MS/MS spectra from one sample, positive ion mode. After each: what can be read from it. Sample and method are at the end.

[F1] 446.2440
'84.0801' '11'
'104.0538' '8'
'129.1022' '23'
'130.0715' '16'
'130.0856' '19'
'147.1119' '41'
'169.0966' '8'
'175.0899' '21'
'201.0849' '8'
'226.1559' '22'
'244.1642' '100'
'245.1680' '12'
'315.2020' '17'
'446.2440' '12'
Likely formula C19H35N5O5S ([M+H]+, ion C19H36N5O5S+). It comes off at 0.5 min.
Candidates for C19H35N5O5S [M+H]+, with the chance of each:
- CSCCC(N)C(=O)NC(C)C(=O)N1CCCC1C(=O)NC(CCCCN)C(=O)O (in silico) (0.21)
- something else (0.79)
Peak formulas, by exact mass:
- 84.0801 C5H10N+
- 104.0538 C4H10NS+
- 129.1022 C6H13N2O+
- 130.0856 C6H12NO2+
- 147.1119 C6H15N2O2+
- 169.0966 C8H13N2O2+
- 175.0899 C7H15N2OS+
- 244.1642 C11H22N3O3+
- 315.2020 C14H27N4O4+
- 446.2440 precursor

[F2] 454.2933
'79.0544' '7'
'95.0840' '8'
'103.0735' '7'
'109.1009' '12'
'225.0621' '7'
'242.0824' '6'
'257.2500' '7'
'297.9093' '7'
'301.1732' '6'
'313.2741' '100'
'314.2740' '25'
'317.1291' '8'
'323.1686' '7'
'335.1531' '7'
[M+H]+ of LPE 16:0, C21H44NO7P (rule-based lipid annotation). It comes off at 6.6 min.
Peak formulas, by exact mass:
- 79.0544 C6H7+
- 95.0840 C7H11+
- 109.1009 C8H13+
- 313.2741 C19H37O3+

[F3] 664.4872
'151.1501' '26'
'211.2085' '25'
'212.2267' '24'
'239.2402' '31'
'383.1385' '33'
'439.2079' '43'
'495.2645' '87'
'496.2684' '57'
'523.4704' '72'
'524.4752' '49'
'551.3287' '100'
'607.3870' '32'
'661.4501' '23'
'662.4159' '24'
Lipid: PE 30:0 (C35H70NO8P, [M+H]+). It comes off at 9.3 min.
Peak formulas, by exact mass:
- 523.4704 C33H63O4+

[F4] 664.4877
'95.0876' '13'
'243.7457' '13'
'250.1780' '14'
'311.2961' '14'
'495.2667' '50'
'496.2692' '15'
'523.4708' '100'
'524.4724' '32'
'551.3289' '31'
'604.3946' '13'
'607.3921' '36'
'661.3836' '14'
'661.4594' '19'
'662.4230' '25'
phosphatidylethanolamine; PE 30:0; C35H70NO8P; [M+H]+. It comes off at 9.3 min.
Peak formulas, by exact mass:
- 250.1780 C15H24NO2+
- 311.2961 C20H39O2+
- 523.4708 C33H63O4+

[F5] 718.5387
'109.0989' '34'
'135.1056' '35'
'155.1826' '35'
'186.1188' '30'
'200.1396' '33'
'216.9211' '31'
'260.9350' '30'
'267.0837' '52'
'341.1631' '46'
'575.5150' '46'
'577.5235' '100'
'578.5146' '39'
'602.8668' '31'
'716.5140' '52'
PE 34:1, C39H76NO8P, [M+H]+; phosphatidylethanolamine by its class-specific fragments. It comes off at 10.7 min.
Peak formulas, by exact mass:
- 575.5150 C34H72O4P+
- 578.5146 C36H68NO4+

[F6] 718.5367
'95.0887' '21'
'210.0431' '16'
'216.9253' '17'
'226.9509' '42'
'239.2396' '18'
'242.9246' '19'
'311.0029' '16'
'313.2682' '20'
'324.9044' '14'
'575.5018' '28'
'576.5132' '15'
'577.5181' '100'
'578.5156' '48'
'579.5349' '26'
Fragments are those of a phosphatidylethanolamine. Mass fits PE 34:1, C39H76NO8P, as [M+H]+. Sum composition; the individual chains are not resolved. It comes off at 13.2 min.
Peak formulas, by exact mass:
- 575.5018 C37H67O4+
- 577.5181 C37H69O4+
- 578.5156 C36H68NO4+
- 579.5349 C37H71O4+

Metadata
Source given for the study: Homo sapiens
Instrument: maXis
Preparation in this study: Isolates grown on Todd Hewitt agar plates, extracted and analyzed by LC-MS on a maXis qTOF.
Material: clinical isolate from cystic fibrosis patient
Medium: Todd Hewitt agar
Dataset: CF Strains Todd Hewitt Agar
Tags: Cystic fibrosis, bacterial isolates
